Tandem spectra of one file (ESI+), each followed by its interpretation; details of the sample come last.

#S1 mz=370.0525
50.9388|0.02
74.0609|0.02
97.0288|0.14 C5H5O2+
119.0106|0.45 C5H4NaO2+
120.9664|0.66
136.0618|0.26
158.0438|1.00
234.9973|0.12
250.0933|0.22
272.0748|0.06
310.0315|0.05
370.0509|0.09 C10H14N5NaO7P+ precursor
adenosine 5'-monophosphate, C10H14N5O7P, [M+Na]+, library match (level 2). SMILES Nc1ncnc2c1ncn2C1OC(COP(=O)(O)O)C(O)C1O. Class: Nucleosides, nucleotides, and analogues / Purine nucleotides. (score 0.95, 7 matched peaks). Eluted at 59 s.

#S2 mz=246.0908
56.0501|0.02
60.0814|0.48 C3H10N+ loss of C6H6N2O3S
100.0760|0.03
101.0172|0.03
102.0917|0.08 C5H12NO+ loss of C4H4N2O2S
114.0248|0.03
115.0327|0.21 C4H7N2S+ loss of C5H9NO3
118.0865|0.19 C5H12NO2+ loss of C4H4N2OS
125.0169|0.05 C5H5N2S+ loss of C4H11NO3
138.0246|0.02
143.0274|0.58 C5H7N2OS+ loss of C4H9NO2
169.0668|0.49 C7H11N3S+•
184.0903|1.00 C8H14N3S+ loss of CH2O3
185.9643|0.03
202.1008|0.51 C8H16N3OS+ loss of CO2
246.0906|0.04 C9H16N3O3S+ precursor
Ion formula C9H16N3O3S+; adduct and structure open. Eluted at 58 s.
Candidates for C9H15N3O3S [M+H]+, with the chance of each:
C[N+](C)(C)C(C(=O)[O-])C(O)c1c[nH]c(=S)[nH]1 28%
something else 72%

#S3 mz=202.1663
60.0563|0.23
72.0814|0.17 C4H10N+ loss of C4H10N4O
84.0813|0.85 C5H10N+ loss of C3H10N4O
84.9597|0.03
98.0965|0.11 C6H12N+ loss of C2H8N4O
101.1078|0.04 C5H13N2+ loss of C3H7N3O
109.0763|0.03
114.0915|0.08 C6H12NO+ loss of C2H8N4
115.1230|0.06 C6H15N2+ loss of C2H5N3O
125.1075|0.44 C7H13N2+ loss of CH7N3O
126.0914|1.00
126.1026|0.39 C6H12N3+ loss of C2H8N2O
140.1184|0.03
142.1336|0.05 C7H16N3+ loss of CH4N2O
143.1180|0.78 C7H15N2O+ loss of CH5N3
167.1288|0.25 C8H15N4+ loss of H2O + NH3
168.1129|0.31
184.1558|0.40 C8H18N5+ loss of H2O
185.1394|0.16 C8H17N4O+ loss of NH3
185.1650|0.07
191.9899|0.07
202.1663|0.81 C8H20N5O+ precursor
Likely formula C8H19N5O ([M+H]+, ion C8H20N5O+). Eluted at 50 s.
Candidates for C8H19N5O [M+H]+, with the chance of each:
CC(=O)NC(CN)CCCN=C(N)N 30%
CC(=O)NCC(N)CCCN=C(N)N (in silico) 4%
NCC(=O)C(N)CCCCN=C(N)N (in silico) 4%
something else 62%

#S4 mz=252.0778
56.0501|0.05 C3H6N+ loss of C6H9N2NaO2S
104.1073|0.38 C5H14NO+ loss of C4HN2NaOS
109.9272|0.05
136.0617|0.06
149.0143|0.62 C5H6N2NaS+ loss of C4H9NO2
150.9508|0.05
165.0093|1.00 C5H6N2NaOS+ loss of C4H9NO
173.9119|0.06
178.0411|0.85 C6H9N3NaS+ loss of C3H6O2
180.1125|0.11
191.9230|0.18
192.0560|0.26
193.0048|0.06 C6H6N2NaO2S+ loss of C3H9N
193.0657|0.10
208.0535|0.08
208.0877|0.31 C8H15N3NaS+ loss of CO2
209.9330|0.06
221.0460|0.14
252.0776|0.33 C9H15N3NaO2S+ precursor
Likely formula C9H15N3O2S ([M+Na]+, ion C9H15N3NaO2S+). Eluted at 60 s.
Candidates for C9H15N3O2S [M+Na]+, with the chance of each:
Ergothioneine, C[N+](C)(C)C(Cc1cnc([S-])[nH]1)C(=O)O 30%
something else 70%

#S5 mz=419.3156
57.0706|0.50 C4H9+
71.0862|1.00 C5H11+
84.9133|0.04
85.1017|0.61 C6H13+
149.0234|0.90 C8H5O3+
224.2259|0.08
346.6752|0.05
366.3090|0.04
Ion C26H43O4+; neutral C26H42O4, RDBE 6; structure open. Eluted at 9 s.

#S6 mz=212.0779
110.0351|0.07 C4H4N3O+ loss of C3H6N2O2
112.0512|0.02
135.0304|0.09 C5H3N4O+ loss of C2H7NO2
137.0458|0.17 C5H5N4O+ loss of C2H5NO2
152.0568|1.00 C5H6N5O+ loss of C2H4O2
153.0407|0.08 C5H5N4O2+ loss of C2H5NO
180.0518|0.38 C6H6N5O2+ loss of CH4O
184.0829|0.04 C6H10N5O2+ loss of CO
212.0779|0.18 C7H10N5O3+ precursor
Likely formula C7H9N5O3 ([M+H]+, ion C7H10N5O3+). Eluted at 71 s.

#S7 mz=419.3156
57.0706|0.47 C4H9+
62.0766|0.05
71.0861|1.00 C5H11+
85.1016|0.50 C6H13+
92.9791|0.05
149.0234|0.78 C8H5O3+
217.9496|0.23
411.2533|0.06
C26H43O4+ fits the precursor and fragments; [M+H]+ of C26H42O4. Structure not assigned. Eluted at 48 s.

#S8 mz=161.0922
56.0501|0.04
58.0658|0.07 C3H8N+ loss of C3H5NO3
61.0114|0.04
84.0449|1.00 C4H6NO+ loss of C2H7NO2
84.0814|0.12 C5H10N+ loss of CH3NO3
85.0290|0.02
98.0605|0.03
102.0554|0.03
115.0869|0.34 C5H11N2O+ loss of CH2O2
116.0712|0.08 C5H10NO2+ loss of CH3NO
130.0500|0.27 C5H8NO3+ loss of CH5N
130.0867|0.05
133.0651|0.03
144.0656|0.92 C6H10NO3+ loss of NH3
161.0925|0.10 C6H13N2O3+ precursor
Ion formula C6H13N2O3+; adduct and structure open. Eluted at 57 s.

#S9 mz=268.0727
74.0970|0.02
136.0619|1.00
140.0683|0.13 C5H11NNaO2+ loss of C4H4N2OS
146.9989|0.05 C5H4N2NaS+ loss of C4H11NO3
184.0906|0.03
191.0489|0.09 C6H11N2O3S+ loss of C3H4NNa
206.0724|0.39 C8H13N3NaS+ loss of CH2O3
Ion formula C9H15N3NaO3S+; adduct and structure open. Another ion of the same compound would help confirm this. Eluted at 56 s.

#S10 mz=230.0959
60.0815|0.30 C3H10N+ protonated trimethylamine
68.0502|0.03 C4H6N+ loss of C5H10N2O2S
69.0580|0.04
86.0064|0.02 C3H4NS+ loss of C6H12N2O2
100.0219|0.04 C4H6NS+ loss of C5H10N2O2
100.0761|0.07
127.0326|1.00 C5H7N2S+ loss of C4H9NO2
186.1060|0.34 C8H16N3S+ loss of CO2
230.0956|0.08 C9H16N3O2S+ precursor
C9H15N3O2S, seen as [M+H]+. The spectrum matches Ergothioneine, C[N+](C)(C)C(Cc1c[nH]c(=S)[nH]1)C(=O)[O-] (MSI level 2). Compound class: Organic acids and derivatives / Carboxylic acids and derivatives. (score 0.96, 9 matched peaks). Eluted at 58 s.

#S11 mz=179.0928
56.0501|0.05 C3H6N+ loss of C5H5N3O
59.0498|0.10 C3H7O+ loss of C5H4N4
68.0500|0.11 C4H6N+ loss of C4H5N3O
83.0608|0.06 C4H7N2+ loss of C4H4N2O
95.0609|0.44 C5H7N2+ loss of C3H4N2O
97.0762|0.09 C5H9N2+ loss of C3H2N2O
109.0764|0.07 C6H9N2+ loss of C2H2N2O
110.0713|0.07 C5H8N3+ loss of C3H3NO
111.0919|0.05 C6H11N2+ loss of C2N2O
119.0855|0.06
120.0560|0.04 C6H6N3+ loss of C2H5NO
124.0875|0.06 C6H10N3+ loss of C2HNO
125.0949|0.16
135.0915|0.05
137.0822|1.00 C6H9N4+ loss of C2H2O
138.1025|0.05
152.0813|0.05 C7H10N3O+ loss of HCN
152.1184|0.30
161.0825|0.05 C8H9N4+ loss of H2O
161.0960|0.09
162.1029|0.08
179.0918|0.22 C8H11N4O+ precursor
Ion formula C8H11N4O+; adduct and structure open. Eluted at 19 s.

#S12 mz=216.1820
60.0563|0.04
76.0763|0.02
84.0813|0.11 C5H10N+ loss of C4H12N4O
98.0968|0.77 C6H12N+ loss of C3H10N4O
116.1072|0.04
126.0915|0.03
126.1025|0.19 C6H12N3+ loss of C3H10N2O
143.1176|0.03
155.9547|0.02
156.1495|0.02
157.0257|0.04
157.1335|1.00 C8H17N2O+ loss of CH5N3
181.1445|0.03
182.1288|0.04
198.1713|0.28 C9H20N5+ loss of H2O
199.1553|0.04
216.1802|0.18 C9H22N5O+ precursor
Likely formula C9H21N5O ([M+H]+, ion C9H22N5O+). Likely class: Carboxylic acids and derivatives. Eluted at 57 s.

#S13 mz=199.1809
55.0550|0.05 C4H7+ loss of C7H16N2O
57.0344|0.03
69.0707|0.04
72.0451|0.07 C3H6NO+ loss of C8H17N
72.0814|0.02
74.0970|1.00 C4H12N+ loss of C7H11NO
83.0860|0.08 C6H11+ loss of C5H12N2O
100.0761|0.31 C5H10NO+ loss of C6H13N
106.9121|0.02
116.9720|0.05
117.1025|0.03
155.0131|0.02
174.9868|0.03
175.9850|0.06
192.9119|0.02
193.9482|0.03
194.9440|0.07
199.1803|0.22 C11H23N2O+ precursor
Likely formula C11H22N2O ([M+H]+, ion C11H23N2O+). Eluted at 18 s.
Candidates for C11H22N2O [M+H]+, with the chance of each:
3-cyclohexyl-1,1-diethylurea, CCN(CC)C(=O)NC1CCCCC1 20%
something else 80%

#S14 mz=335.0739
57.0341|0.02
75.0447|0.03
81.0341|0.10 C5H5O+
98.9846|1.00 H4O4P+
109.0289|0.18 C6H5O2+
124.9380|0.03
127.0389|0.03
142.9482|0.07
163.0607|0.05 C6H11O5+ loss of C3H9O6P
164.9304|0.08
173.0210|0.17 C3H10O6P+ loss of C6H10O5
184.9589|0.03
226.9691|0.03
244.9801|0.03
261.0373|0.11 C6H14O9P+ loss of C3H6O2
277.0901|0.02
Likely formula C9H19O11P ([M+H]+, ion C9H20O11P+). Eluted at 62 s.
Candidates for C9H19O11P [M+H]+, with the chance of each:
Glycerylphosphoinositol, O=P(O)(OCC(O)CO)OC1C(O)C(O)C(O)C(O)C1O 39%
O=P(O)(OCC(O)CO)OC1OC(CO)C(O)C(O)C1O 4%
O=P(O)(OC(CO)CO)OC1C(O)C(O)C(O)C(O)C1O (in silico) 3%
something else 54%

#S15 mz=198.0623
86.0354|1.00
95.0608|0.03
109.0509|0.03
110.0352|0.19 C4H4N3O+ loss of C2H4N2O2
112.0509|0.03
113.0349|0.15 C4H5N2O2+ loss of C2H3N3O
125.0461|0.08 C4H5N4O+ loss of C2H3NO2
126.1029|0.06
128.0458|0.07 C4H6N3O2+ loss of C2H2N2O
135.0302|0.03
137.0459|0.09 C5H5N4O+ loss of CH3NO2
141.0403|0.04 C4H5N4O2+ loss of C2H3NO
142.0725|0.64
152.0568|0.88 C5H6N5O+ loss of CH2O2
153.0407|0.06 C5H5N4O2+ loss of CH3NO
154.0723|0.12 C5H8N5O+ loss of CO2
156.0405|0.34 C5H6N3O3+ loss of CH2N2
163.0255|0.03
170.0675|0.13 C5H8N5O2+ loss of CO
180.0517|0.77 C6H6N5O2+ loss of H2O
181.0358|0.09 C6H5N4O3+ loss of NH3
198.0623|0.87 C6H8N5O3+ precursor
Ion formula C6H8N5O3+; adduct and structure open. Eluted at 70 s.
Candidates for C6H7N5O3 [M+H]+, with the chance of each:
CN1C(=O)NC2=NNC=NC2(O)C1=O 21%
Nc1nc2c(c(=O)[nH]1)NC(=O)C(O)N2 (in silico) 7%
2-amino-4-hydroxy-9-methyl-1H-purine-6,8-dione, CN1C(=O)N=C2C(=O)NC(N)=NC21O 4%
something else 68%

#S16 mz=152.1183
56.0502|0.06 C3H6N+ loss of C5H8N2
58.0657|0.03 C3H8N+ loss of C5H6N2
68.0501|0.02 C4H6N+ loss of C4H8N2
70.0660|0.03 C4H8N+ loss of C4H6N2
71.0609|0.02 C3H7N2+ loss of C5H7N
81.0452|0.02 C4H5N2+ loss of C4H9N
82.0656|0.06 C5H8N+ loss of C3H6N2
83.0610|0.06 C4H7N2+ loss of C4H7N
84.0813|0.02 C5H10N+ loss of C3H4N2
94.0655|0.03 C6H8N+ loss of C2H6N2
95.0607|0.03 C5H7N2+ loss of C3H7N
96.0810|0.03 C6H10N+ loss of C2H4N2
97.0763|0.11 C5H9N2+ loss of C3H5N
108.0813|0.03 C7H10N+ loss of CH4N2
109.0762|0.04 C6H9N2+ loss of C2H5N
110.0718|0.03 C5H8N3+ loss of C3H6
111.0921|0.07 C6H11N2+ loss of C2H3N
124.0870|0.02 C6H10N3+ loss of C2H4
125.0712|0.03
125.1074|0.15 C7H13N2+ loss of HCN
135.0915|0.06 C8H11N2+ loss of NH3
152.1182|1.00 C8H14N3+ precursor
Ion formula C8H14N3+; adduct and structure open. Eluted at 19 s.

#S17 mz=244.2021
60.0449|0.02
72.0450|0.14 C3H6NO+ loss of C9H20N2O
72.0814|0.19 C4H10N+ loss of C8H16N2O2
114.0916|0.96 C6H12NO+ loss of C6H14N2O
126.1277|0.05 C8H16N+ loss of C4H10N2O2
131.1177|0.05 C6H15N2O+ loss of C6H11NO
185.1649|0.16 C10H21N2O+ loss of C2H5NO
219.7642|0.02
244.2019|1.00 C12H26N3O2+ precursor
Ion formula C12H26N3O2+; adduct and structure open. Likely class: Carboxylic acids and derivatives. Eluted at 69 s.

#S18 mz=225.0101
119.0013|0.07 C4H4KN2+ loss of C3H6O2S
137.0119|0.35 C4H6KN2O+ loss of C3H4OS
146.9961|0.08 C5H4KN2O+ loss of C2H6OS
155.0224|0.17 C4H8KN2O2+ loss of C3H2S
165.0067|1.00 C5H6KN2O2+ loss of C2H4S
167.0555|0.06
183.0173|0.28
225.0105|0.03 C7H10KN2O2S+ precursor
Tentative composition C7H10KN2O2S+. Eluted at 58 s.

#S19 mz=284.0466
74.0970|0.07 C4H12N+
80.8890|0.05
100.0764|0.05 C5H10NO+ loss of C4H5KN2O2S
130.0629|0.05
131.8741|0.05
152.0570|0.15
156.0421|0.53 C5H11KNO2+ loss of C4H4N2OS
179.9958|0.05
184.0902|0.06 C8H14N3S+ loss of CHKO3
185.0970|0.05
193.1311|0.04
207.0233|0.51 C7H10KN3S+•
220.7828|0.12
222.0461|1.00 C8H13KN3S+ loss of CH2O3
223.8945|0.06
266.0142|0.06
269.9783|0.29
Ion formula C9H15KN3O3S+; adduct and structure open. Another ion of the same compound would help confirm this. Eluted at 58 s.

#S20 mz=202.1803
57.0705|0.03 C4H9+ loss of C7H15NO2
60.0813|0.03
62.0607|0.27 C2H8NO+ loss of C9H16O
81.0702|0.02 C6H9+ loss of C5H15NO2
84.0812|0.03 C5H10N+ tetrahydropyridinium (piperidine type)
85.0653|0.05 C5H9O+ loss of C6H15NO
90.9479|0.02
102.0917|0.73 C5H12NO+ loss of C6H12O
115.0326|0.02
123.1169|0.04 C9H15+ loss of C2H9NO2
143.0271|0.05
146.1177|0.03 C7H16NO2+ loss of C4H8
202.1801|1.00 C11H24NO2+ precursor
Neutral formula C11H23NO2 ([M+H]+); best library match 4-Hydroxy-1-(2-hydroxyethyl)-2,2,6,6-tetramethylpiperidine, SMILES CC1(C)CC(O)CC(C)(C)N1CCO. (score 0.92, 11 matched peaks). Eluted at 69 s.

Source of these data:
Species: Oscillatoria acuminata PCC 6304
Acquired on: Q Exactive HF
Sample: method: C18 reverse phase, positive ESI, Q Exactive HF; extract: methanol-water (4:1); material: cell pellet
Title: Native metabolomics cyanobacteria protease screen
